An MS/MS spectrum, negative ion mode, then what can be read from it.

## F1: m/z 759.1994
Main peaks (20-100%): 163.025 [C5H7O6-],145.014 [C5H5O5-]
Other peaks (0-20%): 433.135 [C18H25O12-],325.057 [C14H13O9-],179.035,169.014,164.028,146.018,135.045,125.025,123.009,117.020 [C4H5O4-],101.025,99.009 [C4H3O3-]
ID: Level 4: C32H40O21 | [M-H]-. Energy setting: 27.5.

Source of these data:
Organism listed for the study: Stachyurus yunnanensis
MS platform: Q Exactive
Dataset: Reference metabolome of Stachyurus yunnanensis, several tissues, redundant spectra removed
